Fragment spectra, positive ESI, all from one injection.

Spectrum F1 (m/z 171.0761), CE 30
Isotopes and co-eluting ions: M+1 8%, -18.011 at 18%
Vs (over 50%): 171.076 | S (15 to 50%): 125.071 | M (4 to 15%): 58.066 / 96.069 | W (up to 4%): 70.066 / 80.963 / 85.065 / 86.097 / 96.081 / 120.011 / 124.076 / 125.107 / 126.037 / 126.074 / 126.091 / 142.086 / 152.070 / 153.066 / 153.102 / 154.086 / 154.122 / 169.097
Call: Likely formula C7H10N2O3 ([M+H]+, ion C7H11N2O3+). Retention 4.2 min.
Structure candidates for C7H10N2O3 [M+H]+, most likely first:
  1-methyl-5-imidazolelactic acid, Cn1cncc1CC(O)C(=O)O (0.29)
  none of these (0.71)
Peak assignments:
  58.066: C3H8N+
  96.081: C6H10N+ (loss of CHNO3)
  125.071: C6H9N2O+ (loss of CH2O2)
  153.066: C7H9N2O2+ (loss of H2O)
  171.076: C7H11N2O3+ precursor

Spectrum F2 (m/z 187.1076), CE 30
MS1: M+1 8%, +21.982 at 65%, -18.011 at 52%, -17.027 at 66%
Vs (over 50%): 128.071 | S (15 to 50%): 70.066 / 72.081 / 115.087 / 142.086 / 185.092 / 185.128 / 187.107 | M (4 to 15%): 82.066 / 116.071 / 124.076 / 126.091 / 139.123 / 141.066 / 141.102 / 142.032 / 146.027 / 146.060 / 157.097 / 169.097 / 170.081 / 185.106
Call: Ion formula C8H15N2O3+; adduct and structure open. Class: Carboxylic acids and derivatives. Retention 4.2 min.
Peak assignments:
  70.066: C4H8N+
  72.081: C4H10N+
  82.066: C5H8N+
  115.087: C5H11N2O+ (loss of C3H4O2)
  116.071: C5H10NO2+ (loss of C3H5NO)
  124.076: C7H10NO+ (loss of CH5NO2)
  126.091: C7H12NO+ (loss of CH3NO2)
  128.071: C6H10NO2+ (loss of C2H5NO)
  141.066: C6H9N2O2+ (loss of C2H6O)
  141.102: C7H13N2O+ (loss of CH2O2)
  142.086: C7H12NO2+ (loss of CH3NO)
  157.097: C7H13N2O2+ (loss of CH2O)
  169.097: C8H13N2O2+ (loss of H2O)
  170.081: C8H12NO3+ (loss of NH3)
  187.107: C8H15N2O3+ precursor

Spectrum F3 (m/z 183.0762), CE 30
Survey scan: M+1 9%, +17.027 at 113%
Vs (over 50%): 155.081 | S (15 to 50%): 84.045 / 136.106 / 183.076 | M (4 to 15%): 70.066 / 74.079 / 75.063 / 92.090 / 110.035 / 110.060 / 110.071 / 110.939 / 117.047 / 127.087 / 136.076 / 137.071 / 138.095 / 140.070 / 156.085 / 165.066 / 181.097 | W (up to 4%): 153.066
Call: Ion formula C8H11N2O3+; adduct and structure open. Retention 4.2 min.
Peak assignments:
  70.066: C4H8N+
  84.045: C4H6NO+ (loss of C4H5NO2)
  110.060: C6H8NO+ (loss of C2H3NO2)
  127.087: C6H11N2O+ (loss of C2O2)
  137.071: C7H9N2O+ (loss of CH2O2)
  140.070: C7H10NO2+ (loss of HNCO)
  155.081: C7H11N2O2+ (loss of CO)
  165.066: C8H9N2O2+ (loss of H2O)
  183.076: C8H11N2O3+ precursor

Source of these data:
Species: Mus musculus gut microbiota
MS platform: Thermo Q Exactive Orbitrap
Time: 24 h
Method: HILIC positive mode
Treatment: 13C-cellulose
Dose: 4 g/L
Material: culture medium of fecal microbiota
Sample metadata: chromatography: HILIC; SeQuant ZIC-HILIC (150 x 2.1mm, 5um)
Study: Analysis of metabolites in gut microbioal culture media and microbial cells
